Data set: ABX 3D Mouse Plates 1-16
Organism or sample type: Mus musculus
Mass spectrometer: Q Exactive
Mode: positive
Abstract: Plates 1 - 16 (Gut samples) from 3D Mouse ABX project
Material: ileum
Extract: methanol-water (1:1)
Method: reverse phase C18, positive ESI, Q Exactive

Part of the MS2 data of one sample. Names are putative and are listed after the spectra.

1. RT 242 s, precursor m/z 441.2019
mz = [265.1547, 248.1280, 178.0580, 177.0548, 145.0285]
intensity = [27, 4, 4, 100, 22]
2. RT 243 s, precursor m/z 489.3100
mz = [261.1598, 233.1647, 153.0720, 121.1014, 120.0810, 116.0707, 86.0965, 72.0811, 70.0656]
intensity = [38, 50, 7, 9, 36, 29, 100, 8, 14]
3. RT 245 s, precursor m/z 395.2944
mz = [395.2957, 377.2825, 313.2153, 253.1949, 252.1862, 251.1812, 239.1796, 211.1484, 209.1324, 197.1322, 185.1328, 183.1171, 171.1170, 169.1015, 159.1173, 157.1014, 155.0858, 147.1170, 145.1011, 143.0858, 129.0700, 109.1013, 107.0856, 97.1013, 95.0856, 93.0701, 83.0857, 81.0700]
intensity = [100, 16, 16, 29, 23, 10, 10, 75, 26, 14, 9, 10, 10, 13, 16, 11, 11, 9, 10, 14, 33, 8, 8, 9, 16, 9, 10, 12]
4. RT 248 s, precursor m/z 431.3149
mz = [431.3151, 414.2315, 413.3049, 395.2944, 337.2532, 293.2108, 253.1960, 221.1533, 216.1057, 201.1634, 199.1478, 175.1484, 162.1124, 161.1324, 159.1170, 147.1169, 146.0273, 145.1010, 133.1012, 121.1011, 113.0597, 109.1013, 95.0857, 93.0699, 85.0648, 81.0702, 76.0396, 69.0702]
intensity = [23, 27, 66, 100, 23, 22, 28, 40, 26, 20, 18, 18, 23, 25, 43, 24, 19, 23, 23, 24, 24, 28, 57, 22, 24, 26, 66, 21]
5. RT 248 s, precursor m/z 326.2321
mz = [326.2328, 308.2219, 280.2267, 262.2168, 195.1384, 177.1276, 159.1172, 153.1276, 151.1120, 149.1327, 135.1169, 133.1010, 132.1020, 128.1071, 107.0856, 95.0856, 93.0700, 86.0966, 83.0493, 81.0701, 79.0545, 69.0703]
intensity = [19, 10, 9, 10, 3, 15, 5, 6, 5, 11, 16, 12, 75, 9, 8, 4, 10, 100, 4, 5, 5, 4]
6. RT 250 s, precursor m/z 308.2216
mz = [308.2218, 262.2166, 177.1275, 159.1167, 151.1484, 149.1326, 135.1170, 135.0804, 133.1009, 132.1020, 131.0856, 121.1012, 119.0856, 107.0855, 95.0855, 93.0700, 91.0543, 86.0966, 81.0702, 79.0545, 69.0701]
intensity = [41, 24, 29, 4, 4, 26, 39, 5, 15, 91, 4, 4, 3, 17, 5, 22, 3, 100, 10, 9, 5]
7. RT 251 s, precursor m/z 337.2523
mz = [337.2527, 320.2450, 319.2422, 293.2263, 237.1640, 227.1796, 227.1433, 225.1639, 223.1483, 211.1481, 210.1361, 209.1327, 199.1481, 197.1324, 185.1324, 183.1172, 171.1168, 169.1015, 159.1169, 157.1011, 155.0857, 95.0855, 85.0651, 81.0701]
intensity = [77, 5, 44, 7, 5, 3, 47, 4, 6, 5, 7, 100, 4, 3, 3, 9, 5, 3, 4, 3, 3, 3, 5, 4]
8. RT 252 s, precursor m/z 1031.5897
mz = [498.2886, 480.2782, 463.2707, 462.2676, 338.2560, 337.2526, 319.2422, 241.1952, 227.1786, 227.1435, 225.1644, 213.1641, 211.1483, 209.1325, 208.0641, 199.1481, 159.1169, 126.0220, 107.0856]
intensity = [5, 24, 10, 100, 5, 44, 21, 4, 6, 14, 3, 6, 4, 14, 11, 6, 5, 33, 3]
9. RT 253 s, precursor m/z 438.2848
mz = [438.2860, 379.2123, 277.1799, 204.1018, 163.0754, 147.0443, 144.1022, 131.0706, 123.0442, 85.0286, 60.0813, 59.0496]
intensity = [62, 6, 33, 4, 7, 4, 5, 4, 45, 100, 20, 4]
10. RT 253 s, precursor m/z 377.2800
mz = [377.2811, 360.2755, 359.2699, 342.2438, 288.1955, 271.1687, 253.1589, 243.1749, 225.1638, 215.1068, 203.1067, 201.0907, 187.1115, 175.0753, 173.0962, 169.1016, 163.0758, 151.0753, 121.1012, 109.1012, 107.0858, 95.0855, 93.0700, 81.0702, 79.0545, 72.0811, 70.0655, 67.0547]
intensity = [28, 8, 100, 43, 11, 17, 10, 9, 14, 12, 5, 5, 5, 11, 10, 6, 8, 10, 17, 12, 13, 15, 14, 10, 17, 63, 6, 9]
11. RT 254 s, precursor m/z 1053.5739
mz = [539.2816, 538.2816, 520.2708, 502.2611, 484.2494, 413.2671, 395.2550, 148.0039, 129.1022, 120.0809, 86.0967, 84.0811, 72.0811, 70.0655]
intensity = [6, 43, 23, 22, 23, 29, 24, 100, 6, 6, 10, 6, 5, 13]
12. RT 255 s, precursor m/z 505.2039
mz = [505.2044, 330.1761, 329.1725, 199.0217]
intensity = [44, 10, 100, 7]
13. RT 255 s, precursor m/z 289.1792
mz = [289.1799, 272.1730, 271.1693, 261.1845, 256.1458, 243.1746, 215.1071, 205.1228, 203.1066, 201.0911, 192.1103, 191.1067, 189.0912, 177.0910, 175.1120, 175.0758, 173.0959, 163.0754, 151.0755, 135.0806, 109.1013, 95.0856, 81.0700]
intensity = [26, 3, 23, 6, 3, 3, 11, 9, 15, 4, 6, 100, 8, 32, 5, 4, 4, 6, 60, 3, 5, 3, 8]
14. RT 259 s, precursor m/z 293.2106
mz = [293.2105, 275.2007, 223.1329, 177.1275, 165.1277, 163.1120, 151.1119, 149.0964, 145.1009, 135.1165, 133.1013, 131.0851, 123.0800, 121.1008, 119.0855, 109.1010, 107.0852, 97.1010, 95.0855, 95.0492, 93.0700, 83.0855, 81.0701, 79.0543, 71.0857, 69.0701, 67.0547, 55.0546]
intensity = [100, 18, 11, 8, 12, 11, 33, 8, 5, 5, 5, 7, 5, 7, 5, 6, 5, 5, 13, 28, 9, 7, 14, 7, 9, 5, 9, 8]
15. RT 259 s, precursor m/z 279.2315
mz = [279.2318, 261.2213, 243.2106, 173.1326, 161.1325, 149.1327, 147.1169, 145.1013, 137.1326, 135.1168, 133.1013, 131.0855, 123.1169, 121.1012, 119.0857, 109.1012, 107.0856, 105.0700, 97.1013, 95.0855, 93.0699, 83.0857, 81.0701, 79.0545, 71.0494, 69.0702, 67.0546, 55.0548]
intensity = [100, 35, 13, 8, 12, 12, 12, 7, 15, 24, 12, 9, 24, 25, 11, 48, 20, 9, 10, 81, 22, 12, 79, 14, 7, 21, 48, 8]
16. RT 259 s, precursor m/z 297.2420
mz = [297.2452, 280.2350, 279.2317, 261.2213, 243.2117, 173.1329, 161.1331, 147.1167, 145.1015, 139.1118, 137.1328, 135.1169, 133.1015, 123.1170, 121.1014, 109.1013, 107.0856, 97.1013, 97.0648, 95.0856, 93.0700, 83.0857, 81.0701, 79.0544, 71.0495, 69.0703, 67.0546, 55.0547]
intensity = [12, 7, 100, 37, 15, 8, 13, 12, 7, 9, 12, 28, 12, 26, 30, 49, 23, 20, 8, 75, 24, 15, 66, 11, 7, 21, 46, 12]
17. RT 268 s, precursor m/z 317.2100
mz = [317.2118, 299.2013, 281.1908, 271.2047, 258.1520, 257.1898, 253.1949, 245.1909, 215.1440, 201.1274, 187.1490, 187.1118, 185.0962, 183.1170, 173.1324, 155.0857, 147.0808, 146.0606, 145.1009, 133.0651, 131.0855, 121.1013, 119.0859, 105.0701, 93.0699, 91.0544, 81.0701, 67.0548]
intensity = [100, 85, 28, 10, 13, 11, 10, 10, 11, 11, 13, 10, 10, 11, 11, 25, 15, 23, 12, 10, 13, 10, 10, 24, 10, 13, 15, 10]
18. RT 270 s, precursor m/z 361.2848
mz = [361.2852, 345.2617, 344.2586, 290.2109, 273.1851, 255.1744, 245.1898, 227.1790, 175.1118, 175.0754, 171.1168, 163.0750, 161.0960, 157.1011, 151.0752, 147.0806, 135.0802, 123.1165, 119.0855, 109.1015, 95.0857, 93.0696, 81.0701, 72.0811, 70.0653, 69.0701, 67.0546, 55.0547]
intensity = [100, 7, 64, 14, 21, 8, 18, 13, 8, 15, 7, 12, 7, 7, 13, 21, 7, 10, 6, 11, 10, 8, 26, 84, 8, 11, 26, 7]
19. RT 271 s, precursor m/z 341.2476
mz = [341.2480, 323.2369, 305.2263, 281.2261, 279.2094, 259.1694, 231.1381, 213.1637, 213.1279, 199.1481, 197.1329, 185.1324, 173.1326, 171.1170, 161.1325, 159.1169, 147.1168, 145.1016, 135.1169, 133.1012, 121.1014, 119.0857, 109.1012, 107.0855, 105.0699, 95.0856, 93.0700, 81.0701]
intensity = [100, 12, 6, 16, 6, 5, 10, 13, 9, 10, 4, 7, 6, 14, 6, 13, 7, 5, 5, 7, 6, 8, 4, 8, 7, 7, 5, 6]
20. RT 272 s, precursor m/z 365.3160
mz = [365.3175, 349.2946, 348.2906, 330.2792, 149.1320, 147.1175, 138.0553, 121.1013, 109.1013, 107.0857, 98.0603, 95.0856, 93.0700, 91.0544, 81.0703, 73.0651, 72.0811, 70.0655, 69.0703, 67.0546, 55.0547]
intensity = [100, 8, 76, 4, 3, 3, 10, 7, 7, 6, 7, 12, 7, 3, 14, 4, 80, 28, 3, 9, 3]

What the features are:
1 (441.2019): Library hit: Diferuloyl putrescine; C24H28N2O6; [M+H]+; COc1cc(C=CC(=O)NCCCCNC(=O)C=Cc2ccc(O)c(OC)c2)ccc1O.
Peaks: m/z 265.1547 C14H21N2O3+ (piece *NCCCCNC(=O)C=Cc1ccc(O)c(OC)c1) | m/z 248.1280 C14H18NO3+ (piece *CCCCNC(=O)C=Cc1ccc(O)c(OC)c1) | m/z 177.0548 C10H9O3+ feruloyl acylium | m/z 145.0285 C9H5O2+
2 (489.3100): Composition C26H41N4O5+; not identified further.
Peaks: m/z 261.1598 C15H21N2O2+ | m/z 233.1647 C14H21N2O+ | m/z 121.1014 C9H13+ | m/z 120.0810 C8H10N+ | m/z 116.0707 C5H10NO2+ | m/z 86.0965 C5H12N+ | m/z 72.0811 C4H10N+ | m/z 70.0656 C4H8N+
3 (395.2944): Composition C27H39O2+; not identified further. Possibly an in-source product of 4.
Peaks: m/z 395.2957 precursor | m/z 313.2153 C21H29O2+ loss of C6H10 | m/z 253.1949 C19H25+ | m/z 239.1796 C18H23+ | m/z 211.1484 C16H19+ | m/z 209.1324 C16H17+ | m/z 197.1322 C15H17+ | m/z 185.1328 C14H17+ | m/z 183.1171 C14H15+ | m/z 171.1170 C13H15+ | m/z 169.1015 C13H13+ | m/z 159.1173 C12H15+ | m/z 157.1014 C12H13+ | m/z 155.0858 C12H11+ | m/z 147.1170 C11H15+ | m/z 145.1011 C11H13+ | m/z 143.0858 C11H11+ | m/z 129.0700 C10H9+ | m/z 109.1013 C8H13+ | m/z 107.0856 C8H11+ | m/z 97.1013 C7H13+ | m/z 95.0856 C7H11+ | m/z 93.0701 C7H9+ | m/z 83.0857 C6H11+ | m/z 81.0700 C6H9+
4 (431.3149): Composition C27H43O4+; not identified further.
Peaks: m/z 431.3151 precursor | m/z 413.3049 C27H41O3+ loss of H2O | m/z 395.2944 C27H39O2+ loss of 2 H2O | m/z 337.2532 C24H33O+ loss of C3H10O3 | m/z 293.2108 C18H29O3+ | m/z 253.1960 C19H25+ | m/z 221.1533 C14H21O2+ | m/z 201.1634 C15H21+ | m/z 199.1478 C15H19+ | m/z 175.1484 C13H19+ | m/z 161.1324 C12H17+ | m/z 159.1170 C12H15+ | m/z 147.1169 C11H15+ | m/z 145.1010 C11H13+ | m/z 133.1012 C10H13+ | m/z 121.1011 C9H13+ | m/z 113.0597 C6H9O2+ | m/z 109.1013 C8H13+ | m/z 95.0857 C7H11+ | m/z 93.0699 C7H9+ | m/z 85.0648 C5H9O+ | m/z 81.0702 C6H9+ | m/z 69.0702 C5H9+
5 (326.2321): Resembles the [M+H]+ spectrum of JA-L-Ile (CCC=CCC1C(=O)CCC1CC(=O)NC(C(=O)O)C(C)CC, m/z 324.2169); the precursor differs by +H2. Likely C18H31NO4, observed as [M+H]+. Treat the relationship as a lead only.
Peaks: m/z 326.2328 precursor | m/z 308.2219 C18H30NO3+ loss of H2O | m/z 280.2267 C17H30NO2+ loss of CH2O2 | m/z 262.2168 C17H28NO+ loss of CH2O2 + H2O | m/z 195.1384 C12H19O2+ | m/z 177.1276 C12H17O+ | m/z 153.1276 C10H17O+ | m/z 151.1120 C10H15O+ | m/z 149.1327 C11H17+ | m/z 135.1169 C10H15+ | m/z 133.1010 C10H13+ | m/z 132.1020 C6H14NO2+ | m/z 128.1071 C7H14NO+ | m/z 107.0856 C8H11+ | m/z 95.0856 C7H11+ | m/z 93.0700 C7H9+ | m/z 86.0966 C5H12N+ | m/z 83.0493 C5H7O+ | m/z 81.0701 C6H9+ | m/z 79.0545 C6H7+ | m/z 69.0703 C5H9+
6 (308.2216): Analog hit: FA 10:2 amide of leucine | [M+H]+ | delta +26.0157 | +C2H2. That gives C18H29NO3 ([M+H]+). Most simply C2H2 more (two carbons and a double bond), position undetermined. The formula is firmer than the structure.
Peaks: m/z 308.2218 precursor | m/z 262.2166 C17H28NO+ loss of CH2O2 | m/z 177.1275 C12H17O+ | m/z 159.1167 C12H15+ | m/z 149.1326 C11H17+ | m/z 135.1170 C10H15+ | m/z 133.1009 C10H13+ | m/z 132.1020 C6H14NO2+ | m/z 131.0856 C10H11+ | m/z 121.1012 C9H13+ | m/z 119.0856 C9H11+ | m/z 107.0855 C8H11+ | m/z 95.0855 C7H11+ | m/z 93.0700 C7H9+ | m/z 91.0543 C7H7+ | m/z 86.0966 C5H12N+ | m/z 81.0702 C6H9+ | m/z 79.0545 C6H7+ | m/z 69.0701 C5H9+
7 (337.2523): Best ion formula, uncertain: C24H33O+.
Peaks: m/z 337.2527 precursor | m/z 319.2422 C24H31+ loss of H2O | m/z 293.2263 C22H29+ loss of C2H4O | m/z 237.1640 C18H21+ | m/z 227.1433 C16H19O+ | m/z 223.1483 C17H19+ | m/z 211.1481 C16H19+ | m/z 209.1327 C16H17+ | m/z 199.1481 C15H19+ | m/z 183.1172 C14H15+ | m/z 171.1168 C13H15+ | m/z 85.0651 C5H9O+ | m/z 81.0701 C6H9+
8 (1031.5897): Composition C52H91N2O14S2+; not identified further. Likely class: Steroids and steroid derivatives. Estimated probability 1.00.
Structure candidates for C26H45NO7S [2M+H]+, most likely first: 0.30 Taurocholic acid, CC(CCC(=O)NCCS(=O)(=O)O)C1CCC2C3C(O)CC4CC(O)CCC4(C)C3CC(O)C12C | 0.70 not listed
Peaks: m/z 498.2886 C26H44NO6S+ | m/z 480.2782 C26H42NO5S+ | m/z 462.2676 C26H40NO4S+ | m/z 227.1435 C16H19O+ | m/z 213.1641 C16H21+ | m/z 208.0641 C7H14NO4S+ | m/z 199.1481 C15H19+ | m/z 159.1169 C12H15+ | m/z 126.0220 C2H8NO3S+
9 (438.2848): acylcarnitine; CAR 17:4;O2; C24H39NO6; [M+H]+.
Peaks: m/z 438.2860 precursor | m/z 379.2123 C21H31O6+ loss of C3H9N | m/z 277.1799 C17H25O3+ | m/z 204.1018 C12H14NO2+ | m/z 163.0754 C10H11O2+ | m/z 147.0443 C9H7O2+ | m/z 144.1022 C7H14NO2+ | m/z 131.0706 C6H11O3+ | m/z 123.0442 C7H7O2+ | m/z 85.0286 C4H5O2+ | m/z 60.0813 C3H10N+
10 (377.2800): Ion C22H37N2O3+, likely [M+H]+ of C22H36N2O3; structure open.
Peaks: m/z 377.2811 precursor | m/z 359.2699 C22H35N2O2+ loss of H2O | m/z 342.2438 C22H32NO2+ loss of H2O + NH3 | m/z 288.1955 C18H26NO2+ loss of C4H11NO | m/z 243.1749 C17H23O+ | m/z 203.1067 C13H15O2+ | m/z 201.0907 C13H13O2+ | m/z 187.1115 C13H15O+ | m/z 175.0753 C11H11O2+ | m/z 173.0962 C12H13O+ | m/z 169.1016 C13H13+ | m/z 163.0758 C10H11O2+ | m/z 151.0753 C9H11O2+ | m/z 121.1012 C9H13+ | m/z 109.1012 C8H13+ | m/z 107.0858 C8H11+ | m/z 95.0855 C7H11+ | m/z 93.0700 C7H9+ | m/z 81.0702 C6H9+ | m/z 79.0545 C6H7+ | m/z 72.0811 C4H10N+ | m/z 70.0655 C4H8N+ | m/z 67.0547 C5H7+
11 (1053.5739): Composition C52H90N2NaO14S2+; not identified further. Likely class: Steroids and steroid derivatives. Estimated probability 1.00.
Structure candidates for C26H45NO7S [2M+Na]+, most likely first: 0.13 taurohyocholic acid, CC(CCC(=O)NCCS(=O)(=O)O)C1CCC2C3C(O)C(O)C4CC(O)CCC4(C)C3CCC12C | 0.07 Taurocholic acid, CC(CCC(=O)NCCS(=O)(=O)O)C1CCC2C3C(O)CC4CC(O)CCC4(C)C3CC(O)C12C | 0.80 not listed
Peaks: m/z 120.0809 C8H10N+ | m/z 86.0967 C5H12N+ | m/z 84.0811 C5H10N+ | m/z 72.0811 C4H10N+ | m/z 70.0655 C4H8N+
12 (505.2039): Ion C24H34NaO10+, likely [M+Na]+ of C24H34O10; structure open.
Peaks: m/z 505.2044 precursor | m/z 329.1725 C18H26NaO4+ | m/z 199.0217 C6H8NaO6+
13 (289.1792): Composition C18H25O3+; not identified further.
Peaks: m/z 289.1799 precursor | m/z 271.1693 C18H23O2+ loss of H2O | m/z 261.1845 C17H25O2+ loss of CO | m/z 215.1071 C14H15O2+ loss of C4H10O | m/z 205.1228 C13H17O2+ loss of C5H8O | m/z 203.1066 C13H15O2+ loss of C5H10O | m/z 201.0911 C13H13O2+ loss of C5H12O | m/z 191.1067 C12H15O2+ loss of C6H10O | m/z 189.0912 C12H13O2+ | m/z 177.0910 C11H13O2+ | m/z 175.1120 C12H15O+ | m/z 163.0754 C10H11O2+ | m/z 151.0755 C9H11O2+ | m/z 109.1013 C8H13+ | m/z 81.0700 C6H9+
14 (293.2106): Composition C18H29O3+; not identified further. Estimated probability 1.00.
Peaks: m/z 293.2105 precursor | m/z 275.2007 C18H27O2+ loss of H2O | m/z 223.1329 C13H19O3+ loss of C5H10 | m/z 177.1275 C12H17O+ | m/z 165.1277 C11H17O+ | m/z 163.1120 C11H15O+ | m/z 151.1119 C10H15O+ | m/z 149.0964 C10H13O+ | m/z 145.1009 C11H13+ | m/z 135.1165 C10H15+ | m/z 133.1013 C10H13+ | m/z 131.0851 C10H11+ | m/z 123.0800 C8H11O+ | m/z 121.1008 C9H13+ | m/z 119.0855 C9H11+ | m/z 109.1010 C8H13+ | m/z 107.0852 C8H11+ | m/z 97.1010 C7H13+ | m/z 95.0855 C7H11+ | m/z 95.0492 C6H7O+ | m/z 93.0700 C7H9+ | m/z 83.0855 C6H11+ | m/z 81.0701 C6H9+ | m/z 79.0543 C6H7+ | m/z 71.0857 C5H11+ | m/z 69.0701 C5H9+ | m/z 67.0547 C5H7+ | m/z 55.0546 C4H7+
15 (279.2315): Composition C18H31O2+; not identified further.
Peaks: m/z 279.2318 precursor | m/z 261.2213 C18H29O+ loss of H2O | m/z 243.2106 C18H27+ loss of 2 H2O | m/z 161.1325 C12H17+ | m/z 149.1327 C11H17+ | m/z 147.1169 C11H15+ | m/z 145.1013 C11H13+ | m/z 137.1326 C10H17+ | m/z 135.1168 C10H15+ | m/z 133.1013 C10H13+ | m/z 131.0855 C10H11+ | m/z 123.1169 C9H15+ | m/z 121.1012 C9H13+ | m/z 119.0857 C9H11+ | m/z 109.1012 C8H13+ | m/z 107.0856 C8H11+ | m/z 105.0700 C8H9+ | m/z 97.1013 C7H13+ | m/z 95.0855 C7H11+ | m/z 93.0699 C7H9+ | m/z 83.0857 C6H11+ | m/z 81.0701 C6H9+ | m/z 79.0545 C6H7+ | m/z 71.0494 C4H7O+ | m/z 69.0702 C5H9+ | m/z 67.0546 C5H7+ | m/z 55.0548 C4H7+
16 (297.2420): Composition C18H33O3+; not identified further. Estimated probability 1.00.
Peaks: m/z 297.2452 precursor | m/z 279.2317 C18H31O2+ loss of H2O | m/z 261.2213 C18H29O+ loss of 2 H2O | m/z 243.2117 C18H27+ loss of 3 H2O | m/z 161.1331 C12H17+ | m/z 147.1167 C11H15+ | m/z 145.1015 C11H13+ | m/z 139.1118 C9H15O+ | m/z 137.1328 C10H17+ | m/z 135.1169 C10H15+ | m/z 133.1015 C10H13+ | m/z 123.1170 C9H15+ | m/z 121.1014 C9H13+ | m/z 109.1013 C8H13+ | m/z 107.0856 C8H11+ | m/z 97.1013 C7H13+ | m/z 97.0648 C6H9O+ | m/z 95.0856 C7H11+ | m/z 93.0700 C7H9+ | m/z 83.0857 C6H11+ | m/z 81.0701 C6H9+ | m/z 79.0544 C6H7+ | m/z 71.0495 C4H7O+ | m/z 69.0703 C5H9+ | m/z 67.0546 C5H7+ | m/z 55.0547 C4H7+
17 (317.2100): Best ion formula, uncertain: C20H29O3+.
Peaks: m/z 317.2118 precursor | m/z 299.2013 C20H27O2+ loss of H2O | m/z 281.1908 C20H25O+ loss of 2 H2O | m/z 257.1898 C18H25O+ loss of C2H4O2 | m/z 253.1949 C19H25+ loss of CH2O2 + H2O | m/z 245.1909 C17H25O+ loss of C3H4O2 | m/z 215.1440 C15H19O+ | m/z 201.1274 C14H17O+ | m/z 187.1490 C14H19+ | m/z 187.1118 C13H15O+ | m/z 185.0962 C13H13O+ | m/z 183.1170 C14H15+ | m/z 173.1324 C13H17+ | m/z 155.0857 C12H11+ | m/z 147.0808 C10H11O+ | m/z 145.1009 C11H13+ | m/z 133.0651 C9H9O+ | m/z 131.0855 C10H11+ | m/z 121.1013 C9H13+ | m/z 119.0859 C9H11+ | m/z 105.0701 C8H9+ | m/z 93.0699 C7H9+ | m/z 91.0544 C7H7+ | m/z 81.0701 C6H9+ | m/z 67.0548 C5H7+
18 (361.2848): Composition C22H37N2O2+; not identified further. Estimated probability 0.99.
Peaks: m/z 361.2852 precursor | m/z 344.2586 C22H34NO2+ loss of NH3 | m/z 290.2109 C18H28NO2+ loss of C4H9N | m/z 273.1851 C18H25O2+ loss of C4H12N2 | m/z 245.1898 C17H25O+ | m/z 227.1790 C17H23+ | m/z 175.1118 C12H15O+ | m/z 175.0754 C11H11O2+ | m/z 171.1168 C13H15+ | m/z 163.0750 C10H11O2+ | m/z 161.0960 C11H13O+ | m/z 157.1011 C12H13+ | m/z 151.0752 C9H11O2+ | m/z 147.0806 C10H11O+ | m/z 135.0802 C9H11O+ | m/z 123.1165 C9H15+ | m/z 119.0855 C9H11+ | m/z 109.1015 C8H13+ | m/z 95.0857 C7H11+ | m/z 93.0696 C7H9+ | m/z 81.0701 C6H9+ | m/z 72.0811 C4H10N+ | m/z 70.0653 C4H8N+ | m/z 69.0701 C5H9+ | m/z 67.0546 C5H7+ | m/z 55.0547 C4H7+
19 (341.2476): Composition C23H33O2+; not identified further.
Peaks: m/z 341.2480 precursor | m/z 323.2369 C23H31O+ loss of H2O | m/z 305.2263 C23H29+ loss of 2 H2O | m/z 281.2261 C21H29+ loss of C2H4O2 | m/z 259.1694 C17H23O2+ loss of C6H10 | m/z 231.1381 C15H19O2+ | m/z 213.1637 C16H21+ | m/z 213.1279 C15H17O+ | m/z 199.1481 C15H19+ | m/z 197.1329 C15H17+ | m/z 185.1324 C14H17+ | m/z 173.1326 C13H17+ | m/z 171.1170 C13H15+ | m/z 161.1325 C12H17+ | m/z 159.1169 C12H15+ | m/z 147.1168 C11H15+ | m/z 145.1016 C11H13+ | m/z 135.1169 C10H15+ | m/z 133.1012 C10H13+ | m/z 121.1014 C9H13+ | m/z 119.0857 C9H11+ | m/z 109.1012 C8H13+ | m/z 107.0855 C8H11+ | m/z 105.0699 C8H9+ | m/z 95.0856 C7H11+ | m/z 93.0700 C7H9+ | m/z 81.0701 C6H9+
20 (365.3160): Composition C22H41N2O2+; not identified further.
Peaks: m/z 365.3175 precursor | m/z 348.2906 C22H38NO2+ loss of NH3 | m/z 330.2792 C22H36NO+ loss of H2O + NH3 | m/z 138.0553 C7H8NO2+ | m/z 121.1013 C9H13+ | m/z 109.1013 C8H13+ | m/z 107.0857 C8H11+ | m/z 98.0603 C5H8NO+ | m/z 95.0856 C7H11+ | m/z 93.0700 C7H9+ | m/z 81.0703 C6H9+ | m/z 73.0651 C4H9O+ | m/z 72.0811 C4H10N+ | m/z 70.0655 C4H8N+ | m/z 67.0546 C5H7+
